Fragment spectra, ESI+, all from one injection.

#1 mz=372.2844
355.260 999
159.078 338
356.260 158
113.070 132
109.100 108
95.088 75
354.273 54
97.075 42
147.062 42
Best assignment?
Likely formula C19H37N3O4 ([M+H]+, ion C19H38N3O4+). Class: Carboxylic acids and derivatives. RT 309 s.
Annotated peaks: 97.075 C5H9N2+; 109.100 C8H13+; 113.070 C5H9N2O+; 159.078 C6H11N2O3+; 354.273 C19H36N3O3+ (loss of H2O); 355.260 C19H35N2O4+ (loss of NH3)

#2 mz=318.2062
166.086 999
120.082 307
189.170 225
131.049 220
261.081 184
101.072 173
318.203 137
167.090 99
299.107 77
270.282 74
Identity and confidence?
Composition C19H28NO3+; not identified further. Class: Carboxylic acids and derivatives. RT 324 s.
Annotated peaks: 120.082 C8H10N+ (loss of C11H18O3); 131.049 C9H7O+ (loss of C10H21NO2); 166.086 C9H12NO2+ (loss of C10H16O); 318.203 precursor

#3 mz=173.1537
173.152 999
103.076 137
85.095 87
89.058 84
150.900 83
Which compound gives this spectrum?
Likely formula C10H20O2 ([M+H]+, ion C10H21O2+). RT 330 s.
Ranked candidates for C10H20O2 [M+H]+: Capric acid, CCCCCCCCCC(=O)O, p=0.30; Methyl nonanoate, CCCCCCCCC(=O)OC, p=0.18; Isoamyl isovalerate, CC(C)CCOC(=O)CC(C)C, p=0.05; other, p=0.47
Annotated peaks: 103.076 C5H11O2+ (loss of C5H10); 173.152 precursor

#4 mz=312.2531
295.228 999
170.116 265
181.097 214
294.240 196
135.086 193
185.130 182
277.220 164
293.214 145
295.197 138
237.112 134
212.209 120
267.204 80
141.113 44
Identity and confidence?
Composition C18H34NO3+; not identified further. RT 335 s.
Annotated peaks: 170.116 C9H16NO2+ (loss of C9H18O); 294.240 C18H32NO2+ (loss of H2O); 295.228 C18H31O3+ (loss of NH3)

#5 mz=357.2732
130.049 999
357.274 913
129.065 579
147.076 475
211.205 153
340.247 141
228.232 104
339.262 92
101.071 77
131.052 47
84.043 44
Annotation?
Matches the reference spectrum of Gln-C14:0. Formula C19H36N2O4, ion [M+H]+, structure CCCCCCCCCCCCCC(=O)NC(CCC(N)=O)C(=O)O. Chain, branch and double-bond positions are not determined. RT 337 s.
Annotated peaks: 84.043 C4H6NO+; 101.071 C4H9N2O+; 129.065 C5H9N2O2+; 130.049 C5H8NO3+; 147.076 C5H11N2O3+; 211.205 C14H27O+ (loss of C5H10N2O3); 228.232 C14H30NO+ (loss of C5H7NO3); 339.262 C19H35N2O3+ (loss of H2O); 340.247 C19H34NO4+ (loss of NH3); 357.274 precursor

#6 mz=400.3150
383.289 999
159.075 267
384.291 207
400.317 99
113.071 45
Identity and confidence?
Likely formula C21H41N3O4 ([M+H]+, ion C21H42N3O4+). Class: Carboxylic acids and derivatives. RT 348 s.
Ranked candidates for C21H41N3O4 [M+H]+: Citrulline-C15:0, CCCCCCCCCCCCCCC(=O)NC(CCCNC(N)=O)C(=O)O (in silico), p=0.09; other, p=0.91
Annotated peaks: 113.071 C5H9N2O+; 159.075 C6H11N2O3+; 383.289 C21H39N2O4+ (loss of NH3); 400.317 precursor

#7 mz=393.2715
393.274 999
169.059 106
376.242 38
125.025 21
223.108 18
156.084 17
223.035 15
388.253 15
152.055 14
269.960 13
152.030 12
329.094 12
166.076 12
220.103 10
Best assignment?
Composition C20H38N2NaO4+; not identified further. This ion alone may not settle the call. RT 353 s.
Annotated peaks: 125.025 C6H5O3+; 376.242 C20H35NNaO4+ (loss of NH3); 393.274 precursor

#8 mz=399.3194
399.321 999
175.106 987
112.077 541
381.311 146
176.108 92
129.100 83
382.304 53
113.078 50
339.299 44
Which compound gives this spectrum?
Likely formula C22H42N2O4 ([M+H]+, ion C22H43N2O4+). Class: Carboxylic acids and derivatives. RT 358 s.
Ranked candidates for C22H42N2O4 [M+H]+: CCCCCCCCCCCCCCC(=O)NC(CCCNC(C)=O)C(=O)O (in silico), p=0.15; CCCCCCCCCCCCCCC(=O)NCCCC(NC(C)=O)C(=O)O (in silico), p=0.05; other, p=0.80
Annotated peaks: 112.077 C6H10NO+; 129.100 C6H13N2O+; 175.106 C7H15N2O3+; 339.299 C20H39N2O2+ (loss of C2H4O2); 381.311 C22H41N2O3+ (loss of H2O); 399.321 precursor

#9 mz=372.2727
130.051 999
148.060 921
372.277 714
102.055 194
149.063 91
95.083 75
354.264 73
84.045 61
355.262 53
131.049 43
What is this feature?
Likely formula C20H37NO5 ([M+H]+, ion C20H38NO5+). Class: Carboxylic acids and derivatives. RT 365 s.
Ranked candidates for C20H37NO5 [M+H]+: 2-(pentadecanoylamino)pentanedioic acid, CCCCCCCCCCCCCCC(=O)NC(CCC(=O)O)C(=O)O (in silico), p=0.10; other, p=0.90
Annotated peaks: 84.045 C4H6NO+; 102.055 C4H8NO2+; 130.051 C5H8NO3+; 131.049 C9H7O+; 148.060 C5H10NO4+; 354.264 C20H36NO4+ (loss of H2O); 372.277 precursor

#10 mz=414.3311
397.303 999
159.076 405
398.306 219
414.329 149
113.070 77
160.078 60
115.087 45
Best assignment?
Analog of Citrulline-C12:0 (CCCCCCCCCCCC(=O)NC(CCCNC(N)=O)C(=O)O); mass difference +56.0626, +C4H8. Ion C22H44N3O4+, neutral C22H43N3O4. The scaffold is a hypothesis. RT 371 s.
Annotated peaks: 113.070 C5H9N2O+; 115.087 C5H11N2O+; 159.076 C6H11N2O3+; 397.303 C22H41N2O4+ (loss of NH3); 414.329 precursor

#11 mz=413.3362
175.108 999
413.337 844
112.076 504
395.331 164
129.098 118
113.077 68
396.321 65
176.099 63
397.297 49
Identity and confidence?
Likely formula C23H44N2O4 ([M+H]+, ion C23H45N2O4+). Class: Carboxylic acids and derivatives. RT 380 s.
Ranked candidates for C23H44N2O4 [M+H]+: CCCCCCCCCCCCCCCC(=O)NC(CCCNC(C)=O)C(=O)O (in silico), p=0.18; CCCCCCCCCCCCCCCC(=O)NCCCC(NC(C)=O)C(=O)O, p=0.12; other, p=0.70
Annotated peaks: 112.076 C6H10NO+; 175.108 C7H15N2O3+; 395.331 C23H43N2O3+ (loss of H2O); 413.337 precursor

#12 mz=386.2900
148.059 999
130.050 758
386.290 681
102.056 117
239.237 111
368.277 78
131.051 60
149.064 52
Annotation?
C21H39NO5, [M+H]+, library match (level 2). SMILES CCCCCCCCCCCCCCCC(=O)NC(CCC(=O)O)C(=O)O Chain, branch and double-bond positions are not determined. RT 388 s.
Annotated peaks: 102.056 C4H8NO2+; 130.050 C5H8NO3+; 148.059 C5H10NO4+; 239.237 C16H31O+ (loss of C5H9NO4); 386.290 precursor

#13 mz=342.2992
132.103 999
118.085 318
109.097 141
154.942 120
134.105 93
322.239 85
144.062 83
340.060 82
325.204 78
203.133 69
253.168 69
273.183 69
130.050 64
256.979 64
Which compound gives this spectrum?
Composition C20H40NO3+; not identified further. Class: Carboxylic acids and derivatives. RT 420 s.
Annotated peaks: 118.085 C5H12NO2+; 130.050 C5H8NO3+; 132.103 C6H14NO2+

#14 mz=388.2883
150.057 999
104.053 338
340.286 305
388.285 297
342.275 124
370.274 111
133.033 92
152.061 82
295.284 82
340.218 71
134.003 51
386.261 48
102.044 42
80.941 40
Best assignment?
Level 3: C21H41NO3S | [M+H]+ | Met-C16:0 or isomer | CCCCCCCCCCCCCCCC(=O)NC(CCSC)C(=O)O Chain isomers are possible. RT 438 s.
Annotated peaks: 104.053 C4H10NS+; 133.033 C5H9O2S+; 150.057 C5H12NO2S+; 340.286 C20H38NO3+ (loss of CH4S); 388.285 precursor

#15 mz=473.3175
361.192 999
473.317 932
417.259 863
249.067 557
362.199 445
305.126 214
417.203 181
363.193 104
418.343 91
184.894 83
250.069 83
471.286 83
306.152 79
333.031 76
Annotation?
Likely formula C29H45O3P ([M+H]+, ion C29H46O3P+). Class: Benzene and substituted derivatives. RT 508 s.
Ranked candidates for C29H45O3P [M+H]+: CC(C)(C)c1ccc(OP(C)(=O)Oc2ccc(C(C)(C)C)cc2C(C)(C)C)c(C(C)(C)C)c1, p=0.25; bis(2,4-ditert-butylphenyl) methyl phosphite, COP(Oc1ccc(C(C)(C)C)cc1C(C)(C)C)Oc1ccc(C(C)(C)C)cc1C(C)(C)C, p=0.14; Cc1cc(C(C)(C)C)c(OP(O)Oc2ccc(C(C)(C)C)cc2C(C)(C)C)c(C(C)(C)C)c1, p=0.11; other, p=0.50
Annotated peaks: 361.192 C21H30O3P+ (loss of C8H16); 417.259 C25H38O3P+ (loss of C4H8); 473.317 precursor

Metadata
Organism: Staphylococcus epidermidis
Mass spectrometer: maXis
This injection: extract: methanol; material: bacterial culture supernatant extract; medium: Tryptic Soy Broth; setting: healthy human skin isolate
Project: Staphylococcus healthy skin isolates
